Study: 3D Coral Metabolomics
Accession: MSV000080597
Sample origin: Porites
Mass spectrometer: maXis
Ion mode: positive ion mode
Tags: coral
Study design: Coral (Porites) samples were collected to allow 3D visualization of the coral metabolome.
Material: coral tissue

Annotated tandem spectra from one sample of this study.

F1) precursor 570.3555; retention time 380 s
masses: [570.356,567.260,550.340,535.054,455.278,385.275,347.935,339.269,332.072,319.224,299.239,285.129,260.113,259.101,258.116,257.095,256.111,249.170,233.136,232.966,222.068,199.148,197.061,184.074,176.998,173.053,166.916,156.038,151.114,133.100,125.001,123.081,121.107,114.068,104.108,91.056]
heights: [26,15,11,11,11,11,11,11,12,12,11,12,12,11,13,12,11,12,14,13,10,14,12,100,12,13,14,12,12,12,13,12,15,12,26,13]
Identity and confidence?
Lipid: LPC 22:5 (C30H52NO7P, [M+H]+).
Peaks:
- 104.108: C5H14NO+
- 123.081: C8H11O+
- 125.001: C2H6O4P+
- 197.061: C13H9O2+
- 199.148: C15H19+
- 285.129: C21H17O+
- 299.239: C21H31O+
- 339.269: C24H35O+
- 385.275: C25H37O3+
- 570.356: C30H53NO7P+ (precursor)

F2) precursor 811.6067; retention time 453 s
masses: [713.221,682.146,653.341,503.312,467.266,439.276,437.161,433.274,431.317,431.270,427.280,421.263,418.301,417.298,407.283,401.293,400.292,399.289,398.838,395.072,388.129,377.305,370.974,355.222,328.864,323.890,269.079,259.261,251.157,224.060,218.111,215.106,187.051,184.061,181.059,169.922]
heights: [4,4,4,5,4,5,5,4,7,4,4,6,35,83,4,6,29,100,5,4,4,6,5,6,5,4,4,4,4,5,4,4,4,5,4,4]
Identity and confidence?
Ion formula C48H84NaO8+; adduct and structure open. Confidence 0.98.
Peaks:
- 259.261: C16H35O2+
- 355.222: C21H32NaO3+

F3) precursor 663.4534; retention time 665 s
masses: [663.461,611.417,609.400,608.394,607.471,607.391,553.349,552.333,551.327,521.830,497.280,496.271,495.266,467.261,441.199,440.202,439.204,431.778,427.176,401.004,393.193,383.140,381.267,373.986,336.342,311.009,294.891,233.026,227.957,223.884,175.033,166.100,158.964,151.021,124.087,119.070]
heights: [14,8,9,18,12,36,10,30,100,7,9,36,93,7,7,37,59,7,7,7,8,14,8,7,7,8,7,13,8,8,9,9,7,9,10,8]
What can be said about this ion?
[M+H]+ of C42H63O4P. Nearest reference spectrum Tris(2,4-di-tert-butylphenyl)phosphate, CC(C)(C)c1ccc(OP(=O)(Oc2ccc(C(C)(C)C)cc2C(C)(C)C)Oc2ccc(C(C)(C)C)cc2C(C)(C)C)c(C(C)(C)C)c1; the fit is partial, so an isomer is as likely. Class: Organic acids and derivatives > Organic phosphoric acids and derivatives.
Peaks:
- 383.140: C22H24O4P+
- 439.204: C26H32O4P+
- 495.266: C30H40O4P+
- 551.327: C34H48O4P+
- 607.391: C38H56O4P+ (C4H8 lost)
- 663.461: C42H64O4P+ (precursor)

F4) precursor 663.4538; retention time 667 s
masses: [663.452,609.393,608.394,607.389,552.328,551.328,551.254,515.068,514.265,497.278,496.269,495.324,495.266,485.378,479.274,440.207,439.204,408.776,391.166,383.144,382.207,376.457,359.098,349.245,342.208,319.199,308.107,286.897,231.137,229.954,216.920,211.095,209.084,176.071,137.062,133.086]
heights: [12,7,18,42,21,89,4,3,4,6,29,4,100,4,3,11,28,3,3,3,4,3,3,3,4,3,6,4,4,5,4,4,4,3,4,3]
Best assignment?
Tentative: Tris(2,4-di-tert-butylphenyl)phosphate (C42H63O4P, [M+H]+), CC(C)(C)c1ccc(OP(=O)(Oc2ccc(C(C)(C)C)cc2C(C)(C)C)Oc2ccc(C(C)(C)C)cc2C(C)(C)C)c(C(C)(C)C)c1, or a close isomer. (Organic acids and derivatives > Organic phosphoric acids and derivatives).
Peaks:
- 383.144: C22H24O4P+
- 439.204: C26H32O4P+
- 495.266: C30H40O4P+
- 497.278: C30H42O4P+
- 551.328: C34H48O4P+
- 607.389: C38H56O4P+ (C4H8 lost)
- 663.452: C42H64O4P+ (precursor)
